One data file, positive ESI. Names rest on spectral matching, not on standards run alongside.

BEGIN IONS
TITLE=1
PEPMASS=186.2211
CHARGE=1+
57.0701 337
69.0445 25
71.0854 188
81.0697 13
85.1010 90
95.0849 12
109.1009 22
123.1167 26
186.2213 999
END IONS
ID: Composition C12H28N+; not identified further. Class: Organonitrogen compounds. Estimated probability 1.00. Elutes at 9.7 min.
Assigned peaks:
  186.2213 = C12H28N+ precursor
  85.1010 = C6H13+ (C6H15N lost)
  71.0854 = C5H11+ (C7H17N lost)
  57.0701 = C4H9+ (C8H19N lost)

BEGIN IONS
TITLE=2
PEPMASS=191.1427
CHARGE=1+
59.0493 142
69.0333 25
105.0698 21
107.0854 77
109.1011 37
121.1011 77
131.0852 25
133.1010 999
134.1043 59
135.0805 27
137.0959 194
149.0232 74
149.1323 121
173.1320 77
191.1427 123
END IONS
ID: Composition C13H19O+; not identified further. Estimated probability 1.00. Elutes at 9.7 min.
Assigned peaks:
  191.1427 = C13H19O+ precursor
  173.1320 = C13H17+ (H2O lost)
  149.1323 = C11H17+ (C2H2O lost)
  137.0959 = C9H13O+ (C4H6 lost)
  133.1010 = C10H13+ (C3H6O lost)
  121.1011 = C9H13+ (C4H6O lost)
  107.0854 = C8H11+ (C5H8O lost)
  59.0493 = C3H7O+ (C10H12 lost)

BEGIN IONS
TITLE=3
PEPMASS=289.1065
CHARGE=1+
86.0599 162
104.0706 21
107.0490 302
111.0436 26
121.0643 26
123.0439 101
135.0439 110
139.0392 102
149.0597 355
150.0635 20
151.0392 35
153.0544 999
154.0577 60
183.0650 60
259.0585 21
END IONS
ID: Ion C16H17O5+, likely [M+H]+ of C16H16O5; structure open. Estimated probability 0.97. Elutes at 9.7 min.
Assigned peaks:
  183.0650 = C9H11O4+ (C7H6O lost)
  153.0544 = C8H9O3+ (C8H8O2 lost)
  149.0597 = C9H9O2+ (C7H8O3 lost)
  139.0392 = C7H7O3+ (C9H10O2 lost)
  135.0439 = C8H7O2+ (C8H10O3 lost)
  123.0439 = C7H7O2+ (C9H10O3 lost)
  107.0490 = C7H7O+ (C9H10O4 lost)

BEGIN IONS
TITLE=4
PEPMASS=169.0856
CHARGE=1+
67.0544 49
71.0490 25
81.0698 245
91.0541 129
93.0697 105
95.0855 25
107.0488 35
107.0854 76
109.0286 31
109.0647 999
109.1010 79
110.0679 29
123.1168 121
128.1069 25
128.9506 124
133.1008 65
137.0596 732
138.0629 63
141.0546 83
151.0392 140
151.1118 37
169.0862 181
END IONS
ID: Composition C9H13O3+; not identified further. Estimated probability 1.00. Elutes at 9.7 min.
Assigned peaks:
  169.0862 = C9H13O3+ precursor
  141.0546 = C7H9O3+ (C2H4 lost)
  137.0596 = C8H9O2+ (CH4O lost)
  109.0647 = C7H9O+ (C2H4O2 lost)
  107.0854 = C8H11+ (CH2O3 lost)
  93.0697 = C7H9+ (C2H4O3 lost)
  91.0541 = C7H7+ (C2H6O3 lost)
  81.0698 = C6H9+ (C3H4O3 lost)
  67.0544 = C5H7+ (C4H6O3 lost)

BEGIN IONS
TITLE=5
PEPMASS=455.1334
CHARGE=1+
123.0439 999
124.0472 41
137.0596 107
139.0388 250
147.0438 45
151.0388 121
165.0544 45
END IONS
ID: Composition C24H23O9+; not identified further. Estimated probability 1.00. Elutes at 9.7 min.
Assigned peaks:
  165.0544 = C9H9O3+
  151.0388 = C8H7O3+
  147.0438 = C9H7O2+
  139.0388 = C7H7O3+
  137.0596 = C8H9O2+
  123.0439 = C7H7O2+

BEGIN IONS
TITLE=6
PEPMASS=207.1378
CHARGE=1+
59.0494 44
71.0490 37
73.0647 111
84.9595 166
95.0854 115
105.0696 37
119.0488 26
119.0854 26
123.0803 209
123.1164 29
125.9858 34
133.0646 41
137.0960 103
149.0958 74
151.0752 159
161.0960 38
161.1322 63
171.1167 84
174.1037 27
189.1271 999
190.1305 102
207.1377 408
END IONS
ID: Composition C13H19O2+; not identified further. Estimated probability 1.00. Elutes at 9.7 min.
Assigned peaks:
  207.1377 = C13H19O2+ precursor
  189.1271 = C13H17O+ (H2O lost)
  171.1167 = C13H15+ (2 H2O lost)
  161.1322 = C12H17+ (CH2O2 lost)
  151.0752 = C9H11O2+ (C4H8 lost)
  149.0958 = C10H13O+ (C3H6O lost)
  137.0960 = C9H13O+ (C4H6O lost)
  133.0646 = C9H9O+ (C4H10O lost)
  123.0803 = C8H11O+ (C5H8O lost)
  95.0854 = C7H11+ (C6H8O2 lost)
  73.0647 = C4H9O+ (C9H10O lost)
  59.0494 = C3H7O+ (C10H12O lost)

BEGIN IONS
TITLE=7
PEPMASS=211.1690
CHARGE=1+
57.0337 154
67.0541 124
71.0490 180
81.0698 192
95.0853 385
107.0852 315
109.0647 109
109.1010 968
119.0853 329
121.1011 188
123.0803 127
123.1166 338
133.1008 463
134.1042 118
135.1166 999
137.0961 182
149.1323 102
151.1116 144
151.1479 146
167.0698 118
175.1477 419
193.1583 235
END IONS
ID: Composition C13H23O2+; not identified further. Estimated probability 1.00. Elutes at 9.7 min.
Assigned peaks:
  193.1583 = C13H21O+ (H2O lost)
  175.1477 = C13H19+ (2 H2O lost)
  151.1479 = C11H19+ (C2H4O2 lost)
  151.1116 = C10H15O+ (C3H8O lost)
  149.1323 = C11H17+ (C2H6O2 lost)
  137.0961 = C9H13O+ (C4H10O lost)
  135.1166 = C10H15+ (C3H8O2 lost)
  133.1008 = C10H13+ (C3H10O2 lost)
  123.1166 = C9H15+ (C4H8O2 lost)
  123.0803 = C8H11O+ (C5H12O lost)
  121.1011 = C9H13+ (C4H10O2 lost)
  109.1010 = C8H13+ (C5H10O2 lost)
  109.0647 = C7H9O+ (C6H14O lost)
  107.0852 = C8H11+ (C5H12O2 lost)
  95.0853 = C7H11+ (C6H12O2 lost)
  81.0698 = C6H9+ (C7H14O2 lost)
  71.0490 = C4H7O+ (C9H16O lost)
  67.0541 = C5H7+ (C8H16O2 lost)
  57.0337 = C3H5O+ (C10H18O lost)

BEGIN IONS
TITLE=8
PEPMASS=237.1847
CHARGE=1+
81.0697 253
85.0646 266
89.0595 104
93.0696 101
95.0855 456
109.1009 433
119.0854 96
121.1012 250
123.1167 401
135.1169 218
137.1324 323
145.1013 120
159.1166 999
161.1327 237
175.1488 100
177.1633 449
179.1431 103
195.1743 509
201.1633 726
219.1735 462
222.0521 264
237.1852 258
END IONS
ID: Composition C15H25O2+; not identified further. Estimated probability 1.00. Elutes at 9.8 min.
Assigned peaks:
  237.1852 = C15H25O2+ precursor
  219.1735 = C15H23O+ (H2O lost)
  201.1633 = C15H21+ (2 H2O lost)
  195.1743 = C13H23O+ (C2H2O lost)
  179.1431 = C12H19O+ (C3H6O lost)
  177.1633 = C13H21+ (C2H4O2 lost)
  175.1488 = C13H19+ (C2H6O2 lost)
  161.1327 = C12H17+ (C3H8O2 lost)
  159.1166 = C12H15+ (C3H10O2 lost)
  137.1324 = C10H17+ (C5H8O2 lost)
  135.1169 = C10H15+ (C5H10O2 lost)
  123.1167 = C9H15+ (C6H10O2 lost)
  121.1012 = C9H13+ (C6H12O2 lost)
  119.0854 = C9H11+ (C6H14O2 lost)
  109.1009 = C8H13+ (C7H12O2 lost)
  95.0855 = C7H11+ (C8H14O2 lost)
  93.0696 = C7H9+ (C8H16O2 lost)
  85.0646 = C5H9O+ (C10H16O lost)
  81.0697 = C6H9+ (C9H16O2 lost)

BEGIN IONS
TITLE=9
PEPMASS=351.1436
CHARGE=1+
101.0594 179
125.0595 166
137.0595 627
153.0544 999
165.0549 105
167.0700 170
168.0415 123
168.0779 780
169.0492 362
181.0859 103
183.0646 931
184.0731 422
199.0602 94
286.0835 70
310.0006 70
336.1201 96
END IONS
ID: Formula only (level 4): C18H22O7, [M+H]+. Elutes at 9.8 min.
Assigned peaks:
  199.0602 = C9H11O5+ (C9H12O2 lost)
  184.0731 = C9H12O4+•
  183.0646 = C9H11O4+ (C9H12O3 lost)
  181.0859 = C10H13O3+ (C8H10O4 lost)
  169.0492 = C8H9O4+ (C10H14O3 lost)
  168.0779 = C9H12O3+•
  168.0415 = C8H8O4+•
  167.0700 = C9H11O3+ (C9H12O4 lost)
  165.0549 = C9H9O3+ (C9H14O4 lost)
  153.0544 = C8H9O3+ (C10H14O4 lost)
  137.0595 = C8H9O2+
  125.0595 = C7H9O2+
  101.0594 = C5H9O2+

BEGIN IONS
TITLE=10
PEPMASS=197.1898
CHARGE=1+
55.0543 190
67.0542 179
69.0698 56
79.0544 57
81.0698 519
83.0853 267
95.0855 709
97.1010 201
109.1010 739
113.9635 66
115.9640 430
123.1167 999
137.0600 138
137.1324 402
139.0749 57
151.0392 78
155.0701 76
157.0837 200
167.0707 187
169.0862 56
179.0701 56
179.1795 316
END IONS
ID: Composition C13H25O+; not identified further. Estimated probability 0.92. Elutes at 9.8 min.
Assigned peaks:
  179.1795 = C13H23+ (H2O lost)
  137.1324 = C10H17+ (C3H8O lost)
  123.1167 = C9H15+ (C4H10O lost)
  109.1010 = C8H13+ (C5H12O lost)
  97.1010 = C7H13+ (C6H12O lost)
  95.0855 = C7H11+ (C6H14O lost)
  83.0853 = C6H11+ (C7H14O lost)
  81.0698 = C6H9+ (C7H16O lost)
  79.0544 = C6H7+ (C7H18O lost)
  69.0698 = C5H9+ (C8H16O lost)
  67.0542 = C5H7+ (C8H18O lost)
  55.0543 = C4H7+ (C9H18O lost)

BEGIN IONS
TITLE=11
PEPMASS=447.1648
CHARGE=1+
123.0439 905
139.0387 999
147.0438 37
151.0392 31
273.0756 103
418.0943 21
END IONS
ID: Tentative composition C23H27O9+. Estimated probability 0.64. Elutes at 9.8 min.
Assigned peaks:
  273.0756 = C15H13O5+ (C8H14O4 lost)
  139.0387 = C7H7O3+
  123.0439 = C7H7O2+

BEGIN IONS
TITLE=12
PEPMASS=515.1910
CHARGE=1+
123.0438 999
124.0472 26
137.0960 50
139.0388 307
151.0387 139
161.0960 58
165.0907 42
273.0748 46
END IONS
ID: Tentative composition C27H31O10+. Estimated probability 0.69. Elutes at 9.8 min.
Assigned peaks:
  273.0748 = C15H13O5+
  165.0907 = C10H13O2+
  161.0960 = C11H13O+
  151.0387 = C8H7O3+
  139.0388 = C7H7O3+
  137.0960 = C9H13O+
  123.0438 = C7H7O2+

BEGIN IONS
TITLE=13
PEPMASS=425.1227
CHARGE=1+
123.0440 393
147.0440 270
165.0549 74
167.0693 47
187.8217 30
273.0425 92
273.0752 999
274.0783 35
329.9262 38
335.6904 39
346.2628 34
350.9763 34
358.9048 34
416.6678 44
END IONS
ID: Ion C23H21O8+, likely [M+H]+ of C23H20O8; structure open. Class: Flavonoids. Estimated probability 0.91. Elutes at 9.8 min.
Possible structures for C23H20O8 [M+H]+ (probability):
  Oc1cc(O)cc(C=Cc2c(O)cc(O)c3c2OC(c2ccc(O)c(O)c2)C(O)C3)c1 (12%)
  other (88%)
Assigned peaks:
  273.0752 = C15H13O5+ (C8H8O3 lost)
  167.0693 = C9H11O3+
  165.0549 = C9H9O3+
  147.0440 = C9H7O2+
  123.0440 = C7H7O2+

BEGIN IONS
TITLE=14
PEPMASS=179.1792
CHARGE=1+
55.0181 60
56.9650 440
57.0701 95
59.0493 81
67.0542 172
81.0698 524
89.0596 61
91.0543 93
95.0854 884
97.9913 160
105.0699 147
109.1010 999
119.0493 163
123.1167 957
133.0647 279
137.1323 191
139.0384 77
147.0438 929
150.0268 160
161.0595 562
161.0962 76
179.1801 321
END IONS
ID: Composition C13H23+; not identified further. Estimated probability 0.99. Elutes at 9.8 min.
Assigned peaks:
  179.1801 = C13H23+ precursor
  137.1323 = C10H17+ (C3H6 lost)
  123.1167 = C9H15+ (C4H8 lost)
  109.1010 = C8H13+ (C5H10 lost)
  95.0854 = C7H11+ (C6H12 lost)
  81.0698 = C6H9+ (C7H14 lost)
  67.0542 = C5H7+ (C8H16 lost)
  57.0701 = C4H9+ (C9H14 lost)

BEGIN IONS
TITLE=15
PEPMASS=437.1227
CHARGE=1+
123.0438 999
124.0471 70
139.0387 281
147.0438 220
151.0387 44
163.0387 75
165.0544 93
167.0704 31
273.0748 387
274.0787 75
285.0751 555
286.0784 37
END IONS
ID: Ion C24H21O8+, likely [M+H]+ of C24H20O8; structure open. Class: Flavonoids. Estimated probability 0.91. Elutes at 9.8 min.
Possible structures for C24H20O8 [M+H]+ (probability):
  O=C(C=Cc1ccc(O)cc1)OC1Cc2c(O)cc(O)cc2OC1c1ccc(O)c(O)c1 (in silico) (20%)
  other (80%)
Assigned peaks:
  285.0751 = C16H13O5+ (C8H8O3 lost)
  273.0748 = C15H13O5+ (C9H8O3 lost)
  165.0544 = C9H9O3+
  163.0387 = C9H7O3+
  151.0387 = C8H7O3+
  147.0438 = C9H7O2+
  139.0387 = C7H7O3+
  123.0438 = C7H7O2+

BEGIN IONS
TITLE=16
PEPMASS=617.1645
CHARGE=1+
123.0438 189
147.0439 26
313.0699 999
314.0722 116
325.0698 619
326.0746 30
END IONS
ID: Composition C33H29O12+; not identified further. Estimated probability 0.95. Elutes at 9.8 min.
Assigned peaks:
  325.0698 = C18H13O6+
  313.0699 = C17H13O6+
  123.0438 = C7H7O2+

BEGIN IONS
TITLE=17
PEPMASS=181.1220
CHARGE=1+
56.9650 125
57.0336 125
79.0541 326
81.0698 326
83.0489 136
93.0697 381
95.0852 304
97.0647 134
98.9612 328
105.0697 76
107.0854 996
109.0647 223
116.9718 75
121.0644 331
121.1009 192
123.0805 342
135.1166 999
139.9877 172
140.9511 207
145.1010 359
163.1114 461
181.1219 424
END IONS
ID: C11H16O2, [M+H]+: Dihydroactinidiolide or an isomer (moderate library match). CC1(C)CCCC2(C)OC(=O)C=C12. Belongs to Benzofurans. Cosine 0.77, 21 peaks. Elutes at 9.8 min.
Assigned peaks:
  181.1219 = C11H17O2+ precursor
  163.1114 = C11H15O+ (H2O lost)
  145.1010 = C11H13+ (2 H2O lost)
  135.1166 = C10H15+ (CH2O2 lost)
  123.0805 = C8H11O+ (C3H6O lost)
  121.1009 = C9H13+ (C2H4O2 lost)
  121.0644 = C8H9O+ (C3H8O lost)
  107.0854 = C8H11+ (C3H6O2 lost)
  105.0697 = C8H9+ (C3H8O2 lost)
  97.0647 = C6H9O+ (C5H8O lost)
  95.0852 = C7H11+ (C4H6O2 lost)
  93.0697 = C7H9+ (C4H8O2 lost)
  81.0698 = C6H9+ (C5H8O2 lost)
  79.0541 = C6H7+ (C5H10O2 lost)

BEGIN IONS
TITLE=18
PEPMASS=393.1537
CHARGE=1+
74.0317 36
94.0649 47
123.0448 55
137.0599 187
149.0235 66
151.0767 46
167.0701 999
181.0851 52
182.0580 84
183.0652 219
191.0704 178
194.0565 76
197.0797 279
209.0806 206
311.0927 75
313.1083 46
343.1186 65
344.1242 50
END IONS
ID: Ion C20H25O8+, likely [M+H]+ of C20H24O8; structure open. Estimated probability 0.90. Elutes at 9.8 min.
Possible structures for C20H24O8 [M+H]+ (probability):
  COc1cc2c(c(OC)c1OC)OCC(c1cc(O)c(OC)c(OC)c1O)C2 (10%)
  other (90%)
Assigned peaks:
  343.1186 = C19H19O6+ (CH6O2 lost)
  313.1083 = C18H17O5+ (C2H8O3 lost)
  311.0927 = C18H15O5+ (C2H10O3 lost)
  209.0806 = C11H13O4+ (C9H12O4 lost)
  197.0797 = C10H13O4+ (C10H12O4 lost)
  191.0704 = C11H11O3+
  183.0652 = C9H11O4+
  181.0851 = C10H13O3+
  167.0701 = C9H11O3+
  149.0235 = C8H5O3+
  137.0599 = C8H9O2+
  123.0448 = C7H7O2+

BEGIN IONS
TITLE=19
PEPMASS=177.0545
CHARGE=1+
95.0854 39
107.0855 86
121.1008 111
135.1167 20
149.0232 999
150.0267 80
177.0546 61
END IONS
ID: Composition C10H9O3+; not identified further. Estimated probability 0.96. Elutes at 9.8 min.
Assigned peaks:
  177.0546 = C10H9O3+ precursor
  149.0232 = C8H5O3+ (C2H4 lost)

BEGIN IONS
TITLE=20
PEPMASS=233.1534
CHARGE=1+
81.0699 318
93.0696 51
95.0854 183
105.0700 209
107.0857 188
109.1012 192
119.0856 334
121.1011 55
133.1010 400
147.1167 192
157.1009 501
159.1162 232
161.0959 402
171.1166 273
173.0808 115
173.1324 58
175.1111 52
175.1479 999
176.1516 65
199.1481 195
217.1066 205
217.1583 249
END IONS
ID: Composition C15H21O2+; not identified further. Estimated probability 0.99. Elutes at 9.8 min.
Assigned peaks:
  175.1479 = C13H19+ (C2H2O2 lost)
  175.1111 = C12H15O+ (C3H6O lost)
  173.1324 = C13H17+ (C2H4O2 lost)
  171.1166 = C13H15+ (C2H6O2 lost)
  161.0959 = C11H13O+ (C4H8O lost)
  159.1162 = C12H15+ (C3H6O2 lost)
  157.1009 = C12H13+ (C3H8O2 lost)
  147.1167 = C11H15+ (C4H6O2 lost)
  133.1010 = C10H13+ (C5H8O2 lost)
  121.1011 = C9H13+ (C6H8O2 lost)
  119.0856 = C9H11+ (C6H10O2 lost)
  109.1012 = C8H13+ (C7H8O2 lost)
  107.0857 = C8H11+ (C7H10O2 lost)
  105.0700 = C8H9+ (C7H12O2 lost)
  95.0854 = C7H11+ (C8H10O2 lost)
  93.0696 = C7H9+ (C8H12O2 lost)
  81.0699 = C6H9+ (C9H12O2 lost)

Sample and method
Organisms in the study include: Bacteria, Fungi
MS platform: Q Exactive Plus
Run details: material: wood shavings extract; extract: 50% methanol soak; method: reverse phase LC-MS/MS, Q Exactive Plus
Project: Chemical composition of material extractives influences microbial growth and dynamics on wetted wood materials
Tags: metabolomics, built environment, wood
